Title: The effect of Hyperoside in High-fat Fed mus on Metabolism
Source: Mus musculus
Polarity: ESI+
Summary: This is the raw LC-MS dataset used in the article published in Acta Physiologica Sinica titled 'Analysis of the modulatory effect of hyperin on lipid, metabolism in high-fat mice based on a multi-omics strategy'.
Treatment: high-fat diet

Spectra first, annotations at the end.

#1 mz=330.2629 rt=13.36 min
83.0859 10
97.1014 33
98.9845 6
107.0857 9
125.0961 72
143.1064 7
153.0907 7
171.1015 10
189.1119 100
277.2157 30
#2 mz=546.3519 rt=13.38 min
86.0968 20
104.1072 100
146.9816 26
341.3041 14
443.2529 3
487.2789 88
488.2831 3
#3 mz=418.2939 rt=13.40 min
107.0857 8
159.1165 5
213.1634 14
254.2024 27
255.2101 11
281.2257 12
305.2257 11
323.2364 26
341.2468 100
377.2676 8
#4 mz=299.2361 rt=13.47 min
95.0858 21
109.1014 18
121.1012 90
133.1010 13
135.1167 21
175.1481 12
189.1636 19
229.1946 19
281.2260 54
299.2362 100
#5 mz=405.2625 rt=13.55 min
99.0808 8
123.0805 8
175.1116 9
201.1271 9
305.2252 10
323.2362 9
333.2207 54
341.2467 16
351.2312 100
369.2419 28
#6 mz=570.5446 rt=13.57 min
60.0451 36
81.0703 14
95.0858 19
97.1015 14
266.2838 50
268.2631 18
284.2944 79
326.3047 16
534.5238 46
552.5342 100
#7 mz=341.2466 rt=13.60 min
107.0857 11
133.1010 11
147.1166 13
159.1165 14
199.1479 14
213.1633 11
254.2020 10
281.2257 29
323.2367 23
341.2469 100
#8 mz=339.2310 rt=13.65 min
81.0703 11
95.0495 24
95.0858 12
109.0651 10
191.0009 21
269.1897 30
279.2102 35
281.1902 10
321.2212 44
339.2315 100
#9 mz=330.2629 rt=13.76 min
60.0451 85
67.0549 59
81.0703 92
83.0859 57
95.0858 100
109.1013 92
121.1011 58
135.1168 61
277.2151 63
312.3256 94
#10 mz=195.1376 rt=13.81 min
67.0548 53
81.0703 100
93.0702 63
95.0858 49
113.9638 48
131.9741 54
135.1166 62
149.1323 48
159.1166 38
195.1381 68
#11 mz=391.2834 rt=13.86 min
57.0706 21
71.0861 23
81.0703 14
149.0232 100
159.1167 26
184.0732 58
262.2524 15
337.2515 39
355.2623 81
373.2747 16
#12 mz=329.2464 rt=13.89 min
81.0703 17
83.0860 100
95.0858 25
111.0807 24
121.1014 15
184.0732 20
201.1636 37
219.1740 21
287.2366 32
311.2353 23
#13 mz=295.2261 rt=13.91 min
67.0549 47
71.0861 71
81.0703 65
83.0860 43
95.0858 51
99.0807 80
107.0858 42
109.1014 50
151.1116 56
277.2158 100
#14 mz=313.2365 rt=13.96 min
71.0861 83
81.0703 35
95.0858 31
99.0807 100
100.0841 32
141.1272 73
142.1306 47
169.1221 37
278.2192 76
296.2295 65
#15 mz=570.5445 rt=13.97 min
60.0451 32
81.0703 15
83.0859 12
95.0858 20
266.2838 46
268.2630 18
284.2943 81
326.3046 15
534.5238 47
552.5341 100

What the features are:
1 (330.2629): Likely formula C18H32O4 ([M+NH4]+, ion C18H36NO4+).
Assigned peaks: 83.0859 = C6H11+ | 97.1014 = C7H13+ | 107.0857 = C8H11+ | 125.0961 = C8H13O+ | 143.1064 = C8H15O2+ | 153.0907 = C9H13O2+ | 171.1015 = C9H15O3+ | 189.1119 = C9H17O4+ | 277.2157 = C18H29O2+ (2 H2O + NH3 lost)
2 (546.3519): C26H54NO7P, seen as [M+Na]+: LPC 18:0.
Assigned peaks: 86.0968 = C5H12N+ | 104.1072 = C5H14NO+ | 146.9816 = C2H5NaO4P+ | 341.3041 = C21H41O3+ | 443.2529 = C21H41NaO6P+ | 487.2789 = C23H45NaO7P+ (C3H9N lost)
3 (418.2939): The ion is C25H40NO4+.
Assigned peaks: 107.0857 = C8H11+ | 159.1165 = C12H15+ | 213.1634 = C16H21+ | 254.2024 = C19H26+• | 255.2101 = C19H27+ | 281.2257 = C21H29+ | 305.2257 = C23H29+ | 323.2364 = C23H31O+ (C2H9NO3 lost) | 341.2468 = C23H33O2+ (C2H7NO2 lost) | 377.2676 = C23H37O4+ (C2H3N lost)
4 (299.2361): The ion is C21H31O+. Confidence 1.00.
Assigned peaks: 95.0858 = C7H11+ | 109.1014 = C8H13+ | 121.1012 = C9H13+ | 133.1010 = C10H13+ | 135.1167 = C10H15+ | 175.1481 = C13H19+ | 189.1636 = C14H21+ | 229.1946 = C17H25+ (C4H6O lost) | 281.2260 = C21H29+ (H2O lost) | 299.2362 = C21H31O+ (precursor)
5 (405.2625): Likely formula C24H36O5 ([M+H]+, ion C24H37O5+). Confidence 0.91.
Assigned peaks: 99.0808 = C6H11O+ | 123.0805 = C8H11O+ | 175.1116 = C12H15O+ | 201.1271 = C14H17O+ | 323.2362 = C23H31O+ (CH6O4 lost) | 333.2207 = C24H29O+ (H8O4 lost) | 341.2467 = C23H33O2+ (CH2O2 + H2O lost) | 351.2312 = C24H31O2+ (3 H2O lost) | 369.2419 = C24H33O3+ (2 H2O lost)
Chance of each structure for C24H36O5 [M+H]+: 6,7-diketolithocholic acid, CC(CCC(=O)O)C1CCC2C3C(=O)C(=O)C4CC(O)CCC4(C)C3CCC12C: 0.07 | 2beta,3beta-Dihydroxy-6-oxo-5alpha-chol-7-en-24-oic acid, CC(CCC(=O)O)C1CCC2C3=CC(=O)C4CC(O)C(O)CC4(C)C3CCC21C: 0.04 | something else: 0.89
6 (570.5446): Likely formula C35H71NO4 ([M+H]+, ion C35H72NO4+).
Assigned peaks: 60.0451 = C2H6NO+ | 81.0703 = C6H9+ | 95.0858 = C7H11+ | 97.1015 = C7H13+ | 266.2838 = C18H36N+ | 268.2631 = C17H34NO+ | 284.2944 = C18H38NO+ | 326.3047 = C20H40NO2+ | 534.5238 = C35H68NO2+ (2 H2O lost) | 552.5342 = C35H70NO3+ (H2O lost)
7 (341.2466): The ion is C23H33O2+. Confidence 1.00. Possibly an in-source product of 5.
Assigned peaks: 107.0857 = C8H11+ | 133.1010 = C10H13+ | 147.1166 = C11H15+ | 159.1165 = C12H15+ | 199.1479 = C15H19+ | 213.1633 = C16H21+ | 254.2020 = C19H26+• | 281.2257 = C21H29+ (C2H4O2 lost) | 323.2367 = C23H31O+ (H2O lost) | 341.2469 = C23H33O2+ (precursor)
8 (339.2310): The ion is C23H31O2+.
Assigned peaks: 81.0703 = C6H9+ | 95.0495 = C6H7O+ | 95.0858 = C7H11+ | 109.0651 = C7H9O+ | 269.1897 = C19H25O+ (C4H6O lost) | 279.2102 = C21H27+ (C2H4O2 lost) | 281.1902 = C20H25O+ (C3H6O lost) | 321.2212 = C23H29O+ (H2O lost) | 339.2315 = C23H31O2+ (precursor)
9 (330.2629): The ion is C18H36NO4+.
Assigned peaks: 67.0549 = C5H7+ | 81.0703 = C6H9+ | 83.0859 = C6H11+ | 95.0858 = C7H11+ | 109.1013 = C8H13+ | 121.1011 = C9H13+ | 135.1168 = C10H15+
10 (195.1376): The ion is C12H19O2+.
Assigned peaks: 67.0548 = C5H7+ | 81.0703 = C6H9+ | 93.0702 = C7H9+ | 95.0858 = C7H11+ | 135.1166 = C10H15+ (C2H4O2 lost) | 149.1323 = C11H17+ (CH2O2 lost) | 159.1166 = C12H15+ (2 H2O lost) | 195.1381 = C12H19O2+ (precursor)
11 (391.2834): Level 4: C24H39O4+.
Assigned peaks: 57.0706 = C4H9+ | 71.0861 = C5H11+ | 81.0703 = C6H9+ | 149.0232 = C8H5O3+ | 159.1167 = C12H15+ | 184.0732 = C9H12O4+• | 355.2623 = C24H35O2+ (2 H2O lost) | 373.2747 = C24H37O3+ (H2O lost)
12 (329.2464): The ion is C22H33O2+. Confidence 0.94.
Assigned peaks: 81.0703 = C6H9+ | 83.0860 = C6H11+ | 95.0858 = C7H11+ | 111.0807 = C7H11O+ | 121.1014 = C9H13+ | 201.1636 = C15H21+ | 219.1740 = C15H23O+ | 287.2366 = C20H31O+ (C2H2O lost)
13 (295.2261): The ion is C18H31O3+. Likely class: Fatty Acyls.
Assigned peaks: 67.0549 = C5H7+ | 71.0861 = C5H11+ | 81.0703 = C6H9+ | 83.0860 = C6H11+ | 95.0858 = C7H11+ | 99.0807 = C6H11O+ | 107.0858 = C8H11+ | 109.1014 = C8H13+ | 151.1116 = C10H15O+ | 277.2158 = C18H29O2+ (H2O lost)
14 (313.2365): The ion is C18H33O4+.
Assigned peaks: 71.0861 = C5H11+ | 81.0703 = C6H9+ | 95.0858 = C7H11+ | 99.0807 = C6H11O+ | 141.1272 = C9H17O+ | 169.1221 = C10H17O2+
15 (570.5445): Likely formula C35H71NO4 ([M+H]+, ion C35H72NO4+).
Assigned peaks: 60.0451 = C2H6NO+ | 81.0703 = C6H9+ | 83.0859 = C6H11+ | 95.0858 = C7H11+ | 266.2838 = C18H36N+ | 268.2630 = C17H34NO+ | 284.2943 = C18H38NO+ | 326.3046 = C20H40NO2+ | 534.5238 = C35H68NO2+ (2 H2O lost) | 552.5341 = C35H70NO3+ (H2O lost)
